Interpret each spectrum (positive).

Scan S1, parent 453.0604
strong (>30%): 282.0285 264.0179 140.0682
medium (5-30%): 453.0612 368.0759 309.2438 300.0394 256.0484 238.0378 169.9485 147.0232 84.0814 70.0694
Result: No annotation. Elutes at 90 s.

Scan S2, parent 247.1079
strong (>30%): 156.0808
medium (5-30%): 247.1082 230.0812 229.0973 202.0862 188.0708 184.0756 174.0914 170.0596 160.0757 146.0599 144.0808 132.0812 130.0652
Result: Main product ions: 230.0812 C13H12NO3+, 202.0862 C12H12NO2+, 188.0708 C11H10NO2+, 174.0914 C11H12NO+, 156.0808 C11H10N+, 144.0808 C10H10N+. Likely formula C13H14N2O3 ([M+H]+, ion C13H15N2O3+). (p = 0.95). Elutes at 80 s.
Structure candidates for C13H14N2O3 [M+H]+, most likely first: O=C(O)C1Cc2c([nH]c3ccccc23)C(CO)N1 0.43; 2-amino-5-(1H-indol-3-yl)-4-oxopentanoic acid, NC(CC(=O)Cc1c[nH]c2ccccc12)C(=O)O 0.04; not listed 0.53

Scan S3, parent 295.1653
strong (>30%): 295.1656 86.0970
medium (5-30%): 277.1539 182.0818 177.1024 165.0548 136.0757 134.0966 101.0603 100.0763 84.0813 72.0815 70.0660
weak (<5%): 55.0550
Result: Fragments: 182.0818 C9H12NO3+, 101.0603 C5H9O2+, 100.0763 C5H10NO+, 86.0970 C5H12N+, 84.0813 C5H10N+, 70.0660 C4H8N+. Likely formula C15H22N2O4 ([M+H]+, ion C15H23N2O4+). (p = 0.91). Elutes at 66 s.
Structure candidates for C15H22N2O4 [M+H]+, most likely first: 2-(6-aminohexanoylamino)-3-(4-hydroxyphenyl)propanoic acid, NCCCCCC(=O)NC(Cc1ccc(O)cc1)C(=O)O 0.06; H-Leu-Tyr-OH, CC(C)CC(N)C(=O)NC(Cc1ccc(O)cc1)C(=O)O 0.04; not listed 0.90

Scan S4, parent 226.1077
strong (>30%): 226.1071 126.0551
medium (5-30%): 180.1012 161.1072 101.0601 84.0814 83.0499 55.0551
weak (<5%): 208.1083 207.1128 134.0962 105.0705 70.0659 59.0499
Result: Fragment formulas: 134.0962 C9H12N+, 126.0551 C6H8NO2+, 101.0601 C5H9O2+, 84.0814 C5H10N+, 83.0499 C5H7O+, 55.0551 C4H7+. Likely formula C11H15NO4 ([M+H]+, ion C11H16NO4+). (p = 0.91). Elutes at 64 s.
Structure candidates for C11H15NO4 [M+H]+, most likely first: 5-(3-hydroxy-2-methyl-4-oxo-1-pyridinyl)pentanoic acid, Cc1c(O)c(=O)ccn1CCCCC(=O)O 0.17; Cc1cc(O)cc(=O)n1CCCCC(=O)O (in silico) 0.06; not listed 0.77

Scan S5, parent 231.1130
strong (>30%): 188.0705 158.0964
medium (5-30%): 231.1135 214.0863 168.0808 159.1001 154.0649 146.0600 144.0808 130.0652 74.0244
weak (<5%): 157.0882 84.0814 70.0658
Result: Fragment formulas: 214.0863 C13H12NO2+, 188.0705 C11H10NO2+, 168.0808 C12H10N+, 158.0964 C11H12N+, 146.0600 C9H8NO+, 130.0652 C9H8N+. C13H14N2O2, seen as [M+H]+. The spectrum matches Tetrahydroharman-3-carboxylic acid, CC1NC(C(=O)O)Cc2c1[nH]c1ccccc21 (MSI level 2). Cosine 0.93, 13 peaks. Elutes at 106 s.

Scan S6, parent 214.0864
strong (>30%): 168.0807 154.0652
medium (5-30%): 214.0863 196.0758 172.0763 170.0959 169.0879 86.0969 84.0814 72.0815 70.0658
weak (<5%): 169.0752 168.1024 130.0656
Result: Fragment formulas: 196.0758 C13H10NO+, 172.0763 C11H10NO+, 168.0807 C12H10N+, 154.0652 C11H8N+. The ion is C13H12NO2+. (p = 1.00). Elutes at 107 s.

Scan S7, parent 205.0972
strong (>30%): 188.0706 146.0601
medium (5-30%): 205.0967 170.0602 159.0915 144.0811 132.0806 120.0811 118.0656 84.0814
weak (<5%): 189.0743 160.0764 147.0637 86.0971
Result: Peaks explained: 188.0706 C11H10NO2+, 146.0601 C9H8NO+. Tryptophan, C11H12N2O2, [M+H]+, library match (level 2). SMILES NC(Cc1c[nH]c2ccccc12)C(=O)O Alternative with the same formula: O=C(O)CNCc1c[nH]c2ccccc12. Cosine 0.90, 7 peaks. Elutes at 47 s.

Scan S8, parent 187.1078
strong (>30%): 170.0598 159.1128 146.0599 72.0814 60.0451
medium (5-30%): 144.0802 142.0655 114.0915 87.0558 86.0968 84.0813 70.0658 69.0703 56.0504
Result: Main product ions: 159.1128 C7H15N2O2+, 72.0814 C4H10N+. The ion is C8H15N2O3+. (p = 0.98). Elutes at 123 s.
Structure candidates for C8H14N2O3 [M+H]+, most likely first: 3-(hydroxymethyl)-6-propan-2-ylpiperazine-2,5-dione, CC(C)C1NC(=O)C(CO)NC1=O 0.26; not listed 0.74

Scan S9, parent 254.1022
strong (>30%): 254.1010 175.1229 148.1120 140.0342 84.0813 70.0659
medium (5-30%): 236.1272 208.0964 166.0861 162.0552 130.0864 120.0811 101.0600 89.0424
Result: No confident match or formula. Elutes at 41 s.

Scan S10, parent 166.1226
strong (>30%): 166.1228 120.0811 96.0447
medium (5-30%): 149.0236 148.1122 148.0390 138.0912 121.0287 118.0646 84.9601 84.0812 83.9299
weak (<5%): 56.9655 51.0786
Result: Main product ions: 148.1122 C10H14N+, 120.0811 C8H10N+, 96.0447 C5H6NO+, 84.0812 C5H10N+. The ion is C10H16NO+. (p = 0.95). Elutes at 94 s.

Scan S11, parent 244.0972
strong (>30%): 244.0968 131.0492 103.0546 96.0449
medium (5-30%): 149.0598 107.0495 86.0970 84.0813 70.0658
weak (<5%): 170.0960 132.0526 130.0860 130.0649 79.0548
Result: Assigned ions: 131.0492 C9H7O+, 103.0546 C8H7+, 96.0449 C5H6NO+. The ion is C14H14NO3+. (p = 0.94). Elutes at 128 s.
Structure candidates for C14H14NO3 [M]+, most likely first: 2-(3-hydroxypyridin-1-ium-1-yl)-3-phenylpropanoate, O=C(O)C(Cc1ccccc1)[n+]1cccc(O)c1 0.30; not listed 0.70

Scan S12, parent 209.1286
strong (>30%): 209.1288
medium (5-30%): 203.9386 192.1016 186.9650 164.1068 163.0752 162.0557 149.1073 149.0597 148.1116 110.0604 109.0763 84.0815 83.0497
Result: Assigned ions: 192.1016 C11H14NO2+, 84.0815 C5H10N+. The ion is C11H17N2O2+. (p = 0.94). Elutes at 58 s.

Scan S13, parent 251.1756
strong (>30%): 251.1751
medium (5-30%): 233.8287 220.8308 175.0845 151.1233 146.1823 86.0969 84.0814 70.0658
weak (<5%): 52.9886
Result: Peaks explained: 151.1233 C9H15N2+, 86.0969 C5H12N+, 84.0814 C5H10N+. The ion is C14H23N2O2+. (p = 0.91). Elutes at 107 s.
Structure candidates for C14H24N2O3 [M+H-H2O]+, most likely first: tert-butyl 3-(cyclopropylcarbamoyl)piperidine-1-carboxylate, CC(C)(C)OC(=O)N1CCCC(C(=O)NC2CC2)C1 0.16; not listed 0.84

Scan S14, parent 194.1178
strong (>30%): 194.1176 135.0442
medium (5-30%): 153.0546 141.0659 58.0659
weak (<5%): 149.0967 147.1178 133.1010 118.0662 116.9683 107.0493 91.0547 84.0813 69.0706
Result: Fragment formulas: 135.0442 C8H7O2+, 58.0659 C3H8N+. The ion is C11H16NO2+. (p = 0.99). Elutes at 130 s.
Structure candidates, most likely first: (3-carboxyphenyl)methyl-trimethylazanium, C[N+](C)(C)Cc1cccc(C(=O)O)c1 as [M]+ 0.18; (4-carboxyphenyl)methyl-trimethylazanium, C[N+](C)(C)Cc1ccc(C(=O)O)cc1 as [M]+ 0.18; 1,3-Benzodioxolylbutanamine, CCC(N)Cc1ccc2c(c1)OCO2 as [M+H]+ 0.05; not listed 0.59

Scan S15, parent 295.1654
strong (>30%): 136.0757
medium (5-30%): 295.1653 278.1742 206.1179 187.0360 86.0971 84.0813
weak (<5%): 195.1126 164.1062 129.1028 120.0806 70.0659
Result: Peaks explained: 206.1179 C12H16NO2+, 136.0757 C8H10NO+. [M+H]+ of C15H22N2O4: H-Tyr-Ile-OH, CCC(C)C(NC(=O)C(N)Cc1ccc(O)cc1)C(=O)O, or an isomer much like it. Likely class: Carboxylic acids and derivatives. (p = 0.90). Elutes at 106 s.
Structure candidates for C15H22N2O4 [M+H]+, most likely first: H-Tyr-Ile-OH, CCC(C)C(NC(=O)C(N)Cc1ccc(O)cc1)C(=O)O 0.11; H-Tyr-Leu-OH, CC(C)CC(NC(=O)C(N)Cc1ccc(O)cc1)C(=O)O 0.09; not listed 0.80

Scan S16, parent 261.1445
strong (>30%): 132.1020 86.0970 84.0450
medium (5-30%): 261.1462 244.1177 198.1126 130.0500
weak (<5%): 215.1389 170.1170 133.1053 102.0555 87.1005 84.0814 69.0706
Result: Losses: C5H7NO3 (pyroglutamic acid) to 132.1020. Characteristic ions: 86.0970 leucine/isoleucine immonium. gamma-Glutamylleucine, C11H20N2O5, [M+H]+, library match (level 2). SMILES CC(C)CC(NC(=O)CCC(N)C(=O)O)C(=O)O Stereochemistry is not determined. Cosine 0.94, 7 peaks. Elutes at 49 s.

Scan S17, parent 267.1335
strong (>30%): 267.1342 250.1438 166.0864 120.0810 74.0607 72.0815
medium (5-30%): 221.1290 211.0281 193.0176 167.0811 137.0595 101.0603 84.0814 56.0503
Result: Main product ions: 166.0864 C9H12NO2+, 74.0607 C3H8NO+. Formula C13H18N2O4, ion [M+H]+. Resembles H-Thr-Phe-OH (CC(O)C(N)C(=O)NC(Cc1ccccc1)C(=O)O) but not peak for peak; possibly an isomer. Elutes at 54 s.

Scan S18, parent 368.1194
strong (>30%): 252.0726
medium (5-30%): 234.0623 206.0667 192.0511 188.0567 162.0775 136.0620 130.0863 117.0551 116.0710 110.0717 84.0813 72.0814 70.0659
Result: Assigned ions: 252.0726 C9H10N5O4+, 162.0775 C7H8N5+, 84.0813 C5H10N+, 70.0659 C4H8N+. Likely formula C14H17N5O7 ([M+H]+, ion C14H18N5O7+). (p = 0.97). Elutes at 40 s.
Structure candidates for C14H17N5O7 [M+H]+, most likely first: O=C(O)CC(Nc1ncnc2c1ncn2C1CC(O)C(CO)O1)C(=O)O (in silico) 0.22; not listed 0.78

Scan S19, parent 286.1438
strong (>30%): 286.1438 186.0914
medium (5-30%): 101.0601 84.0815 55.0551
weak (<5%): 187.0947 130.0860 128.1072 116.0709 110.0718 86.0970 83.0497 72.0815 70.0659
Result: Peaks explained: 186.0914 C12H12NO+, 101.0601 C5H9O2+, 55.0551 C4H7+. The ion is C17H20NO3+. (p = 1.00). Elutes at 127 s.

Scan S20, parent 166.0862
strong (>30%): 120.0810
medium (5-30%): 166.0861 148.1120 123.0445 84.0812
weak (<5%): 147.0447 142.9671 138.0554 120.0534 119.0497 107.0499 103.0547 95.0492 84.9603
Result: Assigned ions: 123.0445 C7H7O2+, 120.0810 C8H10N+, 84.0812 C5H10N+. Likely formula C9H11NO2 ([M+H]+, ion C9H12NO2+). (p = 0.94). Elutes at 58 s.
Structure candidates for C9H11NO2 [M+H]+, most likely first: Phenylalanine, NC(Cc1ccccc1)C(=O)O 0.44; not listed 0.56

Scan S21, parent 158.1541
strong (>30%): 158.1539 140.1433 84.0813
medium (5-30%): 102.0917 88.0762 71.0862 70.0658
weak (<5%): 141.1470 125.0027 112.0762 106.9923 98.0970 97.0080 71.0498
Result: Main product ions: 140.1433 C9H18N+, 88.0762 C4H10NO+, 84.0813 C5H10N+, 70.0658 C4H8N+. Likely formula C9H19NO ([M+H]+, ion C9H20NO+). (p = 0.95). Elutes at 45 s.
Structure candidates for C9H19NO [M+H]+, most likely first: N-pentylbutanamide, CCCCCNC(=O)CCC 0.10; not listed 0.90

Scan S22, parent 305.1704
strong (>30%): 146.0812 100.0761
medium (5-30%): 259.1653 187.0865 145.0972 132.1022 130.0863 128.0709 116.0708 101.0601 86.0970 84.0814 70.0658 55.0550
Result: Fragments: 259.1653 C12H23N2O4+, 187.0865 C11H11N2O+, 146.0812 C6H12NO3+, 132.1022 C6H14NO2+, 100.0761 C5H10NO+, 86.0970 C5H12N+. Likely formula C13H24N2O6 ([M+H]+, ion C13H25N2O6+). (p = 0.98). Elutes at 53 s.
Structure candidates for C13H24N2O6 [M+H]+, most likely first: CCC(C)C(NC(=O)C(NC(C)C(=O)O)C(C)O)C(=O)O (in silico) 0.05; CCC(C)C(NC(=O)C(C)NC(C(=O)O)C(C)O)C(=O)O (in silico) 0.05; not listed 0.90

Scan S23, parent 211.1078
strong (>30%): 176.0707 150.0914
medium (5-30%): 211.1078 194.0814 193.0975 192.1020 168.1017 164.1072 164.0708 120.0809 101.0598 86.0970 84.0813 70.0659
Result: Assigned ions: 194.0814 C10H12NO3+, 176.0707 C10H10NO2+, 168.1017 C9H14NO2+, 150.0914 C9H12NO+, 101.0598 C5H9O2+, 70.0659 C4H8N+. The ion is C10H15N2O3+. (p = 1.00). Elutes at 111 s.

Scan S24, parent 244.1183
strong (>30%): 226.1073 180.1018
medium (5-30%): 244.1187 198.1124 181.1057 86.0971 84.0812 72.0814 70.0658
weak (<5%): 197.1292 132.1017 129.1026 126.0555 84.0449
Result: Main product ions: 226.1073 C11H16NO4+, 180.1018 C10H14NO2+, 86.0971 C5H12N+, 84.0812 C5H10N+. Likely formula C11H17NO5 ([M+H]+, ion C11H18NO5+). (p = 0.76). Elutes at 68 s.

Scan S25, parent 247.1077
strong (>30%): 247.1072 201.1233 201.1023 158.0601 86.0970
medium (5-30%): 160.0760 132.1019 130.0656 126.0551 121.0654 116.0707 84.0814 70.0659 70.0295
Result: Main product ions: 201.1023 C12H13N2O+, 158.0601 C10H8NO+, 70.0659 C4H8N+. Best ion formula, uncertain: C13H15N2O3+. (p = 0.76). Elutes at 49 s.

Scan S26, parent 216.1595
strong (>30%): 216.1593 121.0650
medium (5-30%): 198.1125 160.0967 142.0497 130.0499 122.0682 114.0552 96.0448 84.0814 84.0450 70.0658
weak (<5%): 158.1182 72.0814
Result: Peaks explained: 160.0967 C7H14NO3+, 121.0650 C8H9O+, 96.0448 C5H6NO+. The ion is C11H22NO3+. (p = 0.90). Elutes at 47 s.

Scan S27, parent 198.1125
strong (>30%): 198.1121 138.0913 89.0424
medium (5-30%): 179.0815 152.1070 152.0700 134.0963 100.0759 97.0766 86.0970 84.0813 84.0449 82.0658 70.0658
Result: Peaks explained: 152.1070 C9H14NO+, 138.0913 C8H12NO+, 86.0970 C5H12N+, 84.0813 C5H10N+, 84.0449 C4H6NO+, 70.0658 C4H8N+. The ion is C10H16NO3+. (p = 0.99). Elutes at 40 s.

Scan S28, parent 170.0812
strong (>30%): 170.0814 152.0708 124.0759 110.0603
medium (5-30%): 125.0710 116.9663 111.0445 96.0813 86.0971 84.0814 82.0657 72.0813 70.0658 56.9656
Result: Peaks explained: 152.0708 C8H10NO2+, 124.0759 C7H10NO+, 110.0603 C6H8NO+, 84.0814 C5H10N+, 72.0813 C4H10N+, 70.0658 C4H8N+. The ion is C8H12NO3+. (p = 1.00). Elutes at 43 s.

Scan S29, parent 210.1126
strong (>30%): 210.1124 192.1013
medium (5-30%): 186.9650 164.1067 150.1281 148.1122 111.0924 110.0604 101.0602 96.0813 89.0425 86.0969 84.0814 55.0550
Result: Fragments: 192.1013 C11H14NO2+, 164.1067 C10H14NO+, 148.1122 C10H14N+, 110.0604 C6H8NO+, 86.0969 C5H12N+, 84.0814 C5H10N+. The ion is C11H16NO3+. (p = 0.94). Elutes at 55 s.

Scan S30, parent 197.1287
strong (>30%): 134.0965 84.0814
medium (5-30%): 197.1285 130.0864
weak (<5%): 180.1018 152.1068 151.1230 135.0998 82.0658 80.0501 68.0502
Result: Main product ions: 134.0965 C9H12N+, 130.0864 C6H12NO2+, 84.0814 C5H10N+. The ion is C10H17N2O2+. Likely class: Carboxylic acids and derivatives. (p = 1.00). Elutes at 79 s.

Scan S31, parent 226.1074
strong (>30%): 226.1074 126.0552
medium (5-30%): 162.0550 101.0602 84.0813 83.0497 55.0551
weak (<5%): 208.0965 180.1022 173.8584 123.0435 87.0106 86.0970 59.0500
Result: Assigned ions: 162.0550 C9H8NO2+, 126.0552 C6H8NO2+, 101.0602 C5H9O2+, 55.0551 C4H7+. Likely formula C11H15NO4 ([M+H]+, ion C11H16NO4+). (p = 0.91). Elutes at 95 s.
Structure candidates for C11H15NO4 [M+H]+, most likely first: 5-(3-hydroxy-2-methyl-4-oxo-1-pyridinyl)pentanoic acid, Cc1c(O)c(=O)ccn1CCCCC(=O)O 0.17; Cc1cc(O)cc(=O)n1CCCCC(=O)O (in silico) 0.06; not listed 0.77

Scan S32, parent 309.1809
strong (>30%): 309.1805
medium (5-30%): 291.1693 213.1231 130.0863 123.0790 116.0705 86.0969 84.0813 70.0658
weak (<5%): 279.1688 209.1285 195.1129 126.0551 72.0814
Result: Fragments: 213.1231 C10H17N2O3+, 130.0863 C6H12NO2+, 116.0705 C5H10NO2+, 86.0969 C5H12N+, 84.0813 C5H10N+, 70.0658 C4H8N+. The ion is C16H25N2O4+. (p = 0.92). Elutes at 38 s.

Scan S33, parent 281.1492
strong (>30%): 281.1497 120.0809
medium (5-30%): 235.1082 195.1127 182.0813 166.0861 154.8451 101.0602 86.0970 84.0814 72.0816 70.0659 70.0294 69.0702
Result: Best ion formula, uncertain: C14H21N2O4+. Another ion of the same compound would help confirm this. (p = 0.79). Elutes at 65 s.

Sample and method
Source: Rattus norvegicus
MS platform: Q Exactive
Study design: Male Sprague Dawley rats were fed a control diet or a prebiotic diet (galactooligosaccharides and polydextrose) and fecal and plasma metabolomes were profiled by untargeted LC-MS/MS. Some animals were also subjected to sleep deprivation or social defeat stress. Samples were taken over several time points, alongside environmental samples, blanks and standards.
Time: time point 1
Extract: methanol-water methanol-water (1:1)
Treatment: control diet
Method: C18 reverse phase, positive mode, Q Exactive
Material: feces
Strain: Sprague Dawley
Latitude and longitude as deposited: 42.06 N, 87.67 W
Title: ONR Primary - Stool and Plasma
